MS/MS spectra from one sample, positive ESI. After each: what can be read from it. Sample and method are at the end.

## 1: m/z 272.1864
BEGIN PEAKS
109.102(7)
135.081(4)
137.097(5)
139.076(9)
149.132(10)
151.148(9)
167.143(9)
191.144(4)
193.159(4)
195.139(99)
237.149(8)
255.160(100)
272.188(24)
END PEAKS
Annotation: Ion C14H26NO4+, likely [M+NH4]+ of C14H22O4; structure open. Estimated probability 0.97. It comes off at 23 s.
Assigned peaks: 272.188 precursor | 255.160 C14H23O4+ (loss of NH3) | 237.149 C14H21O3+ (loss of H2O + NH3) | 195.139 C12H19O2+ (loss of C2H7NO2) | 193.159 C13H21O+ (loss of CH5NO3) | 191.144 C13H19O+ (loss of CH7NO3) | 167.143 C11H19O+ | 151.148 C11H19+ | 149.132 C11H17+ | 139.076 C8H11O2+ | 137.097 C9H13O+ | 135.081 C9H11O+ | 109.102 C8H13+
Candidates for C14H22O4 [M+NH4]+, with the chance of each: CCC1(C(C)C)OC(=O)C(=C(C)OC(C)=O)C1C (17%) | CC(C)(C)CC(C)(C)C1=CC(=O)OC1CC(=O)O (6%) | CCC1(CC)OC(=O)C(=C(C)OC(C)=O)C1(C)C (5%) | something else (72%)

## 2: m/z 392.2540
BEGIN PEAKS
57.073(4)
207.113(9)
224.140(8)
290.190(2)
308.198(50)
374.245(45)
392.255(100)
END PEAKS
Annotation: The ion is C21H34N3O4+. Estimated probability 1.00. It comes off at 45 s.
Assigned peaks: 392.255 precursor | 374.245 C21H32N3O3+ (loss of H2O) | 308.198 C16H26N3O3+ (loss of C5H8O) | 224.140 C11H18N3O2+ | 207.113 C11H15N2O2+

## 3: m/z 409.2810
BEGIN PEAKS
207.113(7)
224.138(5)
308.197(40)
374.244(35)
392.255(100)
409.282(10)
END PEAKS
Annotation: Best ion formula, uncertain: C21H37N4O4+. Estimated probability 0.89. It comes off at 45 s.
Assigned peaks: 409.282 precursor | 392.255 C21H34N3O4+ (loss of NH3) | 374.244 C21H32N3O3+ (loss of H2O + NH3) | 308.197 C16H26N3O3+ | 207.113 C11H15N2O2+

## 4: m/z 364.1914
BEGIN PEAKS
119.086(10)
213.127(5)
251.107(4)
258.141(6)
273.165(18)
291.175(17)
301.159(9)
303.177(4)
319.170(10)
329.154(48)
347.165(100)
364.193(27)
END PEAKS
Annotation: Best ion formula, uncertain: C23H26NO3+. Estimated probability 0.84. It comes off at 47 s.
Assigned peaks: 364.193 precursor | 347.165 C23H23O3+ (loss of NH3) | 329.154 C23H21O2+ (loss of H2O + NH3) | 319.170 C22H23O2+ (loss of CH3NO) | 303.177 C22H23O+ (loss of CH3NO2) | 301.159 C22H21O+ (loss of CH5NO2) | 291.175 C21H23O+ (loss of C2H3NO2) | 273.165 C21H21+ (loss of C2H5NO3) | 251.107 C17H15O2+ | 213.127 C15H17O+ | 119.086 C9H11+

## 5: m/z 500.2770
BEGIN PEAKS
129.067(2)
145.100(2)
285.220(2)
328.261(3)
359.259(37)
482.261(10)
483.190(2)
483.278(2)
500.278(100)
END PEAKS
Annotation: [M+H]+ of LPE 20:5, C25H42NO7P (rule-based lipid annotation). The chain is known only by its carbons and double bonds. It comes off at 61 s.
Assigned peaks: 500.278 precursor | 359.259 C23H35O3+

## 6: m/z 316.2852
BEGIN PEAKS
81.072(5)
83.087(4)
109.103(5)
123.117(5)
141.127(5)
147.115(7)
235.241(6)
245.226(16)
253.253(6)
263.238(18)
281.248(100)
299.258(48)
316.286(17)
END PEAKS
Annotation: Ion C18H38NO3+, likely [M+NH4]+ of C18H34O3; structure open. Estimated probability 0.98. It comes off at 63 s.
Assigned peaks: 316.286 precursor | 299.258 C18H35O3+ (loss of NH3) | 281.248 C18H33O2+ (loss of H2O + NH3) | 263.238 C18H31O+ (loss of 2 H2O + NH3) | 253.253 C17H33O+ (loss of CH5NO2) | 245.226 C18H29+ (loss of H9NO3) | 235.241 C17H31+ (loss of CH7NO3) | 141.127 C9H17O+ | 123.117 C9H15+
Candidates for C18H34O3 [M+NH4]+, with the chance of each: 10-Oxooctadecanoic acid, CCCCCCCCC(=O)CCCCCCCCC(=O)O (19%) | FA 18:1+1O, CCCCCCCCC1OC1CCCCCCCC(=O)O (13%) | 9-Oxooctadecanoic acid, CCCCCCCCCC(=O)CCCCCCCC(=O)O (10%) | 8-oxo-octadecanoic acid, CCCCCCCCCCC(=O)CCCCCCC(=O)O (3%) | 12-Oxooctadecanoic acid, CCCCCCC(=O)CCCCCCCCCCC(=O)O (3%) | something else (52%)

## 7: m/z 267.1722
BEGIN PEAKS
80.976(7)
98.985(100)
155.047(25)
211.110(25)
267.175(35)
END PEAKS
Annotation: Tributyl phosphate, CCCCOP(=O)(OCCCC)OCCCC; C12H27O4P, [M+H]+. No standard was run. Estimated probability 0.92. It comes off at 65 s.
Assigned peaks: 267.175 precursor | 211.110 C8H20O4P+ (loss of C4H8) | 155.047 C4H12O4P+ | 98.985 H4O4P+
Candidates for C12H27O4P [M+H]+, with the chance of each: Tributyl phosphate, CCCCOP(=O)(OCCCC)OCCCC (92%) | something else (8%)

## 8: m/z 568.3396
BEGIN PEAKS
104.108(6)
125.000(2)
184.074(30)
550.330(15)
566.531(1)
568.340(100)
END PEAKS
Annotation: Lipid: LPC 22:6 (C30H50NO7P, [M+H]+). Double-bond position and branching are not determined. It comes off at 76 s.
Assigned peaks: 568.340 precursor | 550.330 C30H49NO6P+ (loss of H2O) | 184.074 C5H15NO4P+ | 125.000 C2H6O4P+ | 104.108 C5H14NO+

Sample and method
Organism or sample type: Mus musculus
Enos background: +/+
Health: diabetic
Genotype: db/db
Material: plasma
Title: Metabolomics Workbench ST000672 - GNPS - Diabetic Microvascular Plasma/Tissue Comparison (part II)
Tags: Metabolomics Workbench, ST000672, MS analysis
